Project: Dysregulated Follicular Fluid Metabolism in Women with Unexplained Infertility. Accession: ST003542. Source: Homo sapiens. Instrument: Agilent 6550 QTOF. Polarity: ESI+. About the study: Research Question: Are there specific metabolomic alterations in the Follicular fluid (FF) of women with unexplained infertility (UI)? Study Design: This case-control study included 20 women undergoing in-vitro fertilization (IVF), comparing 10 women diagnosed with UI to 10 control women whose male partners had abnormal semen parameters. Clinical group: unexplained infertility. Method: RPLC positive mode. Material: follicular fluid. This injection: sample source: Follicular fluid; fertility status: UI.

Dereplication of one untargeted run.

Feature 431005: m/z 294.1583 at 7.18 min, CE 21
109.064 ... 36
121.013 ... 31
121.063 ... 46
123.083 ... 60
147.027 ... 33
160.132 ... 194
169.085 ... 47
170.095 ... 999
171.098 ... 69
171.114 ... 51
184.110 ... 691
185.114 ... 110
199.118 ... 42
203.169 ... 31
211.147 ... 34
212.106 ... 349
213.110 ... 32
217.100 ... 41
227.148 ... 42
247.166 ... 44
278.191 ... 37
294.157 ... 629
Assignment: ondansetron, Cc1nccn1CC1CCc2c(c3ccccc3n2C)C1=O or a close isomer (C18H19N3O, [M+H]+). Class: Indoles and derivatives. Estimated probability 0.90.
Chance of each structure for C18H19N3O [M+H]+: 39% ondansetron, Cc1nccn1CC1CCc2c(c3ccccc3n2C)C1=O; 61% other
Peak assignments: 294.157: C18H20N3O+ (precursor); 217.100: C17H13+ (loss of CH7N3O); 212.106: C14H14NO+ (loss of C4H6N2); 184.110: C13H14N+; 170.095: C12H12N+

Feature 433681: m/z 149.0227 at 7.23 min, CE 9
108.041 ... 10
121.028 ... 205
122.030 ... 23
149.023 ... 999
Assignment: Composition C8H5O3+; not identified further. Estimated probability 0.98.
Peak assignments: 149.023: C8H5O3+ (precursor); 121.028: C7H5O2+ (loss of CO)

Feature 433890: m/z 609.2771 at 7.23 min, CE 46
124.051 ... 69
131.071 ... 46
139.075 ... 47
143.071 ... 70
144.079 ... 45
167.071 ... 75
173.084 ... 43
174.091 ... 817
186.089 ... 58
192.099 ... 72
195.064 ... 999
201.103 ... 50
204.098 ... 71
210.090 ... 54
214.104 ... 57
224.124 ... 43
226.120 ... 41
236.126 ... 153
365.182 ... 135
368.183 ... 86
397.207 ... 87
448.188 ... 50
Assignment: [M+H]+ of C33H40N2O9. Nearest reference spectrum Reserpine, COC(=O)C1C2CC3c4[nH]c5cc(OC)ccc5c4CCN3CC2CC(OC(=O)c2cc(OC)c(OC)c(OC)c2)C1OC; the fit is partial, so an isomer is as likely.
Peak assignments: 365.182: C22H25N2O3+; 236.126: C13H18NO3+; 195.064: C10H11O4+; 174.091: C11H12NO+; 144.079: C10H10N+; 139.075: C8H11O2+

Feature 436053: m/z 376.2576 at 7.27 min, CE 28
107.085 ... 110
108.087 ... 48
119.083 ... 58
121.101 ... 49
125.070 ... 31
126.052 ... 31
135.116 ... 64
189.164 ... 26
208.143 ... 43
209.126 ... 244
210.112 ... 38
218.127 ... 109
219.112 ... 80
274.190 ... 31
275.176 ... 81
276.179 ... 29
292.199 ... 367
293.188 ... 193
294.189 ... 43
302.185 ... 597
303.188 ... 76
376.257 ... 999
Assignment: Ion C21H34N3O3+, likely [M+H]+ of C21H33N3O3; structure open. Class: Benzene and substituted derivatives. Estimated probability 0.90.
Chance of each structure for C21H33N3O3 [M+H]+: 62% CC(C)(C)C(=O)Nc1cc(NC(=O)C(C)(C)C)cc(NC(=O)C(C)(C)C)c1; 38% other
Peak assignments: 376.257: C21H34N3O3+ (precursor); 302.185: C17H24N3O2+ (loss of C4H10O); 274.190: C16H24N3O+; 219.112: C12H15N2O2+; 218.127: C12H16N3O+; 208.143: C11H18N3O+; 135.116: C10H15+; 125.070: C6H9N2O+; 121.101: C9H13+; 107.085: C8H11+

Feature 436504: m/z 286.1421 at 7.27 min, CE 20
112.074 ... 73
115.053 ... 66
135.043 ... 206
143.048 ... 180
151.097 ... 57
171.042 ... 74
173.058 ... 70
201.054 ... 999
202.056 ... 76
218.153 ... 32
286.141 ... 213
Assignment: Piperine, C17H19NO3, [M+H]+, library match (level 2). SMILES O=C(C=CC=Cc1ccc2c(c1)OCO2)N1CCCCC1. Class: Alkaloids and derivatives.
Peak assignments: 286.141: C17H20NO3+ (precursor); 201.054: C12H9O3+ (*C(=O)C=CC=Cc1ccc2c(c1)OCO2); 173.058: C11H9O2+ (*C=CC=Cc1ccc2c(c1)OCO2); 171.042: C11H7O2+; 143.048: C10H7O+; 135.043: C8H7O2+; 115.053: C9H7+; 112.074: C6H10NO+ (*C(=O)N1CCCCC1)

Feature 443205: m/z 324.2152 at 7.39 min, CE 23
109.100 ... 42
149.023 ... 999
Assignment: Composition C18H30NO4+; not identified further. Class: Benzene and substituted derivatives. Estimated probability 0.95.
Chance of each structure for C18H26O4 [M+NH4]+: 13% Dipentyl phthalate, CCCCCOC(=O)c1ccccc1C(=O)OCCCCC; 87% other
Peak assignments: 149.023: C8H5O3+; 109.100: C8H13+

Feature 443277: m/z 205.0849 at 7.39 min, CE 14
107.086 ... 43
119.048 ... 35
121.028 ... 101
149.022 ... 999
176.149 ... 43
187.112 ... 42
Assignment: Composition C12H13O3+; not identified further. Class: Benzene and substituted derivatives. Estimated probability 1.00.
Peak assignments: 149.022: C8H5O3+ (loss of C4H8); 121.028: C7H5O2+ (loss of C5H8O)

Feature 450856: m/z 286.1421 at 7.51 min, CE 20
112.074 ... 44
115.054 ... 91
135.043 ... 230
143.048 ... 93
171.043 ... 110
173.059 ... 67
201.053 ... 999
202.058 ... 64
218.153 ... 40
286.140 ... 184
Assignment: Putatively Piperine (C17H19NO3, [M+H]+): O=C(C=CC=Cc1ccc2c(c1)OCO2)N1CCCCC1.
Peak assignments: 286.140: C17H20NO3+ (precursor); 201.053: C12H9O3+ (*C(=O)C=CC=Cc1ccc2c(c1)OCO2); 173.059: C11H9O2+ (*C=CC=Cc1ccc2c(c1)OCO2); 171.043: C11H7O2+; 143.048: C10H7O+; 135.043: C8H7O2+; 115.054: C9H7+; 112.074: C6H10NO+ (*C(=O)N1CCCCC1)

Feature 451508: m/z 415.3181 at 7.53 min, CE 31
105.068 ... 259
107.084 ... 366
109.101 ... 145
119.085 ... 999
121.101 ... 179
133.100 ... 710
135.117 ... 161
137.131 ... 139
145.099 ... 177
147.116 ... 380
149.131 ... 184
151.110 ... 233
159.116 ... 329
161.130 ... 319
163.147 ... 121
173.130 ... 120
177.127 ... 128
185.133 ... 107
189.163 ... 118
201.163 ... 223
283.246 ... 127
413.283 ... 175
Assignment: Composition C27H43O3+; not identified further. Estimated probability 1.00.
Peak assignments: 201.163: C15H21+; 189.163: C14H21+; 177.127: C12H17O+; 163.147: C12H19+; 159.116: C12H15+; 151.110: C10H15O+; 149.131: C11H17+; 147.116: C11H15+; 145.099: C11H13+; 137.131: C10H17+; 135.117: C10H15+; 133.100: C10H13+; 121.101: C9H13+; 119.085: C9H11+; 109.101: C8H13+; 107.084: C8H11+; 105.068: C8H9+

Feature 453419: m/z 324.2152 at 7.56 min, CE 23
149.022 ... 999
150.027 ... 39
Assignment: Composition C18H30NO4+; not identified further. Class: Benzene and substituted derivatives. Estimated probability 0.95.
Chance of each structure for C18H26O4 [M+NH4]+: 30% Dipentyl phthalate, CCCCCOC(=O)c1ccccc1C(=O)OCCCCC; 70% other
Peak assignments: 149.022: C8H5O3+

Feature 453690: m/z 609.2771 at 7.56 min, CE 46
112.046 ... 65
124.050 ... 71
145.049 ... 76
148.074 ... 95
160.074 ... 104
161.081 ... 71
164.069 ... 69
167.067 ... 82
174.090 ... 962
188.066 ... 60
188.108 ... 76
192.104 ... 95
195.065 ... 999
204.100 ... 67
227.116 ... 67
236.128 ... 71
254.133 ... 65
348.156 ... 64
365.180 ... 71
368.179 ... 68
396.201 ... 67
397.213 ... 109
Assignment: C33H40N2O9, [M+H]+: Reserpine or an isomer (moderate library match). COC(=O)C1C2CC3c4[nH]c5cc(OC)ccc5c4CCN3CC2CC(OC(=O)c2cc(OC)c(OC)c(OC)c2)C1OC. (Alkaloids and derivatives > Yohimbine alkaloids).
Peak assignments: 397.213: C28H29O2+; 365.180: C16H29O9+; 227.116: C14H15N2O+; 195.065: C10H11O4+; 174.090: C11H12NO+; 148.074: C9H10NO+

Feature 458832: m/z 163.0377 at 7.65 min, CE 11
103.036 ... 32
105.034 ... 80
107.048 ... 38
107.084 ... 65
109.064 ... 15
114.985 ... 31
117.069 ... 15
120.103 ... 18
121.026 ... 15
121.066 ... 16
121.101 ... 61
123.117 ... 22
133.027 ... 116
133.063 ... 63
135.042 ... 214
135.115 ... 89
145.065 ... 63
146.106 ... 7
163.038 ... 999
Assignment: Composition C9H7O3+; not identified further. Estimated probability 0.97.
Chance of each structure for C9H6O3 [M+H]+: 27% 4-Methylphthalic anhydride, Cc1ccc2c(c1)C(=O)OC2=O; 4% 4-oxo-2H-1-benzofuran-3-carbaldehyde, O=CC1=C2C(=O)C=CC=C2OC1; 3% 9,11-dioxatricyclo[6.3.0.03,6]undeca-1(8),2,6-trien-4-one, O=C1Cc2cc3c(cc21)OCO3; 66% other
Peak assignments: 163.038: C9H7O3+ (precursor); 135.042: C8H7O2+ (loss of CO); 133.027: C8H5O2+ (loss of CH2O); 107.048: C7H7O+ (loss of C2O2); 105.034: C7H5O+ (loss of C2H2O2)

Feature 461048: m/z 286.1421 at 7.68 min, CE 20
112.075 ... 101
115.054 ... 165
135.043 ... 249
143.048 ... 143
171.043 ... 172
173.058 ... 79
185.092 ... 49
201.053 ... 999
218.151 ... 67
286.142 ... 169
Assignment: [M+H]+, C17H19NO3, O=C(C=CC=Cc1ccc2c(c1)OCO2)N1CCCCC1, Piperine [level 2].
Peak assignments: 286.142: C17H20NO3+ (precursor); 201.053: C12H9O3+ (*C(=O)C=CC=Cc1ccc2c(c1)OCO2); 173.058: C11H9O2+ (*C=CC=Cc1ccc2c(c1)OCO2); 171.043: C11H7O2+; 143.048: C10H7O+; 135.043: C8H7O2+; 115.054: C9H7+; 112.075: C6H10NO+ (*C(=O)N1CCCCC1)

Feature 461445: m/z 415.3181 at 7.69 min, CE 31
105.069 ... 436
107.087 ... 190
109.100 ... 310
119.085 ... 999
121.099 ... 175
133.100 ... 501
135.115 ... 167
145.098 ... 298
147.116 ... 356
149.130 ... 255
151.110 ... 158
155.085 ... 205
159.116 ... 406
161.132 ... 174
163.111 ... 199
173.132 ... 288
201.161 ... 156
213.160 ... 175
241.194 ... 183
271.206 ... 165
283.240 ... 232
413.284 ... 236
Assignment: Composition C27H43O3+; not identified further. Estimated probability 1.00.
Peak assignments: 283.240: C21H31+; 241.194: C18H25+; 173.132: C13H17+; 163.111: C11H15O+; 161.132: C12H17+; 159.116: C12H15+; 155.085: C12H11+; 151.110: C10H15O+; 147.116: C11H15+; 133.100: C10H13+; 119.085: C9H11+; 109.100: C8H13+; 105.069: C8H9+

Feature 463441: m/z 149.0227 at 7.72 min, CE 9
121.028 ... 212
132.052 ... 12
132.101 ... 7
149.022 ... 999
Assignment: Composition C8H5O3+; not identified further. May be an in-source fragment. Estimated probability 0.98.
Peak assignments: 149.022: C8H5O3+ (precursor); 121.028: C7H5O2+ (loss of CO)

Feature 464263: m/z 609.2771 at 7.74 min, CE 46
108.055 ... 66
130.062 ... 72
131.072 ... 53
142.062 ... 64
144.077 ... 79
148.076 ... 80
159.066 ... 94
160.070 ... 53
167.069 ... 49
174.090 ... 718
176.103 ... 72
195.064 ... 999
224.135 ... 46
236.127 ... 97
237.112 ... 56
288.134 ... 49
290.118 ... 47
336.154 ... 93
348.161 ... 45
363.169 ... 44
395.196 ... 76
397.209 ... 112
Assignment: C33H40N2O9, [M+H]+: Reserpine or an isomer (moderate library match). COC(=O)C1C2CC3c4[nH]c5cc(OC)ccc5c4CCN3CC2CC(OC(=O)c2cc(OC)c(OC)c(OC)c2)C1OC. Belongs to Alkaloids and derivatives > Yohimbine alkaloids.
Peak assignments: 397.209: C23H29N2O4+; 236.127: C13H18NO3+; 195.064: C10H11O4+; 174.090: C11H12NO+; 167.069: C9H11O3+; 148.076: C9H10NO+

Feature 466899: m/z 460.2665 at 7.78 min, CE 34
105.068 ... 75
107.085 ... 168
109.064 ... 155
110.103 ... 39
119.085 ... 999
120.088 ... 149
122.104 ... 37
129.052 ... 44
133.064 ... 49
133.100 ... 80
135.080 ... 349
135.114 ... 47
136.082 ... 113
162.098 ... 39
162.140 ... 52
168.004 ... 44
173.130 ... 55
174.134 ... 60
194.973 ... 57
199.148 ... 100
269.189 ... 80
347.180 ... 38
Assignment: Composition C26H38NO6+; not identified further. Estimated probability 0.92.
Peak assignments: 269.189: C19H25O+; 199.148: C15H19+; 135.080: C9H11O+; 133.100: C10H13+; 133.064: C9H9O+; 119.085: C9H11+; 109.064: C7H9O+; 107.085: C8H11+

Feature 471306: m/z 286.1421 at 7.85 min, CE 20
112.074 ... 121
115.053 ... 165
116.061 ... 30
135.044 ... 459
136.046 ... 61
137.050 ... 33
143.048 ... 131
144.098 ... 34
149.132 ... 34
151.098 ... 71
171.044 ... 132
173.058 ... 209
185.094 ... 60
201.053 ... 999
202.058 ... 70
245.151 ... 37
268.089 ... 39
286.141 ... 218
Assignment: C17H19NO3, [M+H]+: Piperine or an isomer (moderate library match). O=C(C=CC=Cc1ccc2c(c1)OCO2)N1CCCCC1. Class: Alkaloids and derivatives.
Peak assignments: 286.141: C17H20NO3+ (precursor); 201.053: C12H9O3+ (loss of C5H11N); 171.044: C11H7O2+; 143.048: C10H7O+; 135.044: C8H7O2+; 115.053: C9H7+; 112.074: C6H10NO+

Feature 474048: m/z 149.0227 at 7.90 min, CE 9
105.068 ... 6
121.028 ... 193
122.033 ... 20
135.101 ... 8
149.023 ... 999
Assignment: Composition C8H5O3+; not identified further. Estimated probability 0.99.
Peak assignments: 149.023: C8H5O3+ (precursor); 121.028: C7H5O2+ (loss of CO)

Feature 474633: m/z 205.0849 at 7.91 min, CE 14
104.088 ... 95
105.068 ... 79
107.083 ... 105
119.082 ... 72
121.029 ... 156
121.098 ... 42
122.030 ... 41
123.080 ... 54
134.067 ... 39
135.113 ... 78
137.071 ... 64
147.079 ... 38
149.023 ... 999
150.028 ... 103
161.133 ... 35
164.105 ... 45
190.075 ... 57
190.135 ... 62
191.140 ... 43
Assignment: Composition C12H13O3+; not identified further. Estimated probability 0.95.
Peak assignments: 149.023: C8H5O3+ (loss of C4H8); 123.080: C8H11O+ (loss of C4H2O2); 121.029: C7H5O2+ (loss of C5H8O)

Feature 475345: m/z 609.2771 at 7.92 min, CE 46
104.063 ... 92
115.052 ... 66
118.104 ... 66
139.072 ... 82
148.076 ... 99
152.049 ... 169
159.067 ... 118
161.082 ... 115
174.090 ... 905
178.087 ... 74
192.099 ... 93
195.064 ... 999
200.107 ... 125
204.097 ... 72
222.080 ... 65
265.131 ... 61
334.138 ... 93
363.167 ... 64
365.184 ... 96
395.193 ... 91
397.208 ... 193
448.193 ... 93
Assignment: [M+H]+ of C33H40N2O9. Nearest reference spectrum Reserpine, [nH]1c2c(c3ccc(OC)cc13)CCN1CC3CC(OC(=O)c4cc(OC)c(OC)c(OC)c4)C(OC)C(C(=O)OC)C3CC21; the fit is partial, so an isomer is as likely.
Peak assignments: 397.208: C20H31NO7+•; 365.184: C22H25N2O3+; 265.131: C17H17N2O+; 195.064: C10H11O4+; 174.090: C11H12NO+; 161.082: C10H11NO+•; 159.067: C10H9NO+•; 152.049: C11H6N+

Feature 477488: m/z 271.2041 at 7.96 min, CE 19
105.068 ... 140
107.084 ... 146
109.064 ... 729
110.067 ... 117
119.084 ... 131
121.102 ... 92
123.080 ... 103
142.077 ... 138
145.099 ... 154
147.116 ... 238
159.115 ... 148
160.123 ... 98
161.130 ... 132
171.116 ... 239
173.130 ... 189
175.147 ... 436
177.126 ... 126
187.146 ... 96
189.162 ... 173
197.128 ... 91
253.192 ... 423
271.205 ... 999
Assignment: Composition C19H27O+; not identified further. Estimated probability 1.00.
Chance of each structure for C19H26O [M+H]+: 8% Androstadienoned, CC12C=CCC1C1CCC3=CC(=O)CCC3(C)C1CC2; 5% CC12CCC(=O)C=C1CCC1C2CCC23CC2CCC13; 5% CC1CC=C2C1CCC1C2CCC2=CC(=O)CCC21C; 82% other
Peak assignments: 271.205: C19H27O+ (precursor); 189.162: C14H21+ (loss of C5H6O); 177.126: C12H17O+ (loss of C7H10); 175.147: C13H19+ (loss of C6H8O); 173.130: C13H17+ (loss of C6H10O); 171.116: C13H15+; 147.116: C11H15+; 142.077: C11H10+•; 123.080: C8H11O+; 119.084: C9H11+; 109.064: C7H9O+; 107.084: C8H11+

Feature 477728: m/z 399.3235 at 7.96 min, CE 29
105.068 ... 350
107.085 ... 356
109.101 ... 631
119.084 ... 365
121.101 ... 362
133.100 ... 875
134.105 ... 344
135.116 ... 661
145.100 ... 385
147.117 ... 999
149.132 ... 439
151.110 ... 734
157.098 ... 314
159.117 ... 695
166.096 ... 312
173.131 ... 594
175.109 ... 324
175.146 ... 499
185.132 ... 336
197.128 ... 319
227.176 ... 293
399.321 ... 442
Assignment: Composition C27H43O2+; not identified further. Estimated probability 0.99.
Peak assignments: 399.321: C27H43O2+ (precursor); 185.132: C14H17+; 175.146: C13H19+; 173.131: C13H17+; 159.117: C12H15+; 151.110: C10H15O+; 149.132: C11H17+; 147.117: C11H15+; 145.100: C11H13+; 135.116: C10H15+; 133.100: C10H13+; 121.101: C9H13+; 109.101: C8H13+; 107.085: C8H11+; 105.068: C8H9+

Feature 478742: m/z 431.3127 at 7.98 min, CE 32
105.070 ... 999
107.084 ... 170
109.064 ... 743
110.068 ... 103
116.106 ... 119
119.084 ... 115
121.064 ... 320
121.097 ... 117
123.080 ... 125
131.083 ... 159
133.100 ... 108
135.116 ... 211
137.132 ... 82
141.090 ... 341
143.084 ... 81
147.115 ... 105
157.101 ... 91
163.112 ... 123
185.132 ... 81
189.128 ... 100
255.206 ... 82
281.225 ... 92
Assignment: Ion C27H43O4+, likely [M+H]+ of C27H42O4; structure open. Class: Steroids and steroid derivatives. Estimated probability 0.96.
Peak assignments: 281.225: C21H29+; 185.132: C14H17+; 163.112: C11H15O+; 157.101: C12H13+; 147.115: C11H15+; 143.084: C11H11+; 141.090: C8H13O2+; 137.132: C10H17+; 135.116: C10H15+; 133.100: C10H13+; 123.080: C8H11O+; 121.064: C8H9O+; 119.084: C9H11+; 109.064: C7H9O+; 105.070: C8H9+

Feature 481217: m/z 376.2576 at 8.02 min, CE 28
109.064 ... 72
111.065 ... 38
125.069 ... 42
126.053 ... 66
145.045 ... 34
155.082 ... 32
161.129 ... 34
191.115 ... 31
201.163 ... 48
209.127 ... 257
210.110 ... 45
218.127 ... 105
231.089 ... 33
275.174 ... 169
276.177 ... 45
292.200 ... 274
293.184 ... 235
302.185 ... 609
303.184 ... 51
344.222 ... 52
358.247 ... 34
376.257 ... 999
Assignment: Composition C21H34N3O3+; not identified further. Class: Benzene and substituted derivatives. Estimated probability 0.94.
Peak assignments: 376.257: C21H34N3O3+ (precursor); 358.247: C21H32N3O2+ (loss of H2O); 302.185: C17H24N3O2+ (loss of C4H10O); 293.184: C16H25N2O3+ (loss of C5H9N); 292.200: C16H26N3O2+ (loss of C5H8O); 275.174: C16H23N2O2+; 218.127: C12H16N3O+; 209.127: C11H17N2O2+; 201.163: C15H21+; 109.064: C7H9O+
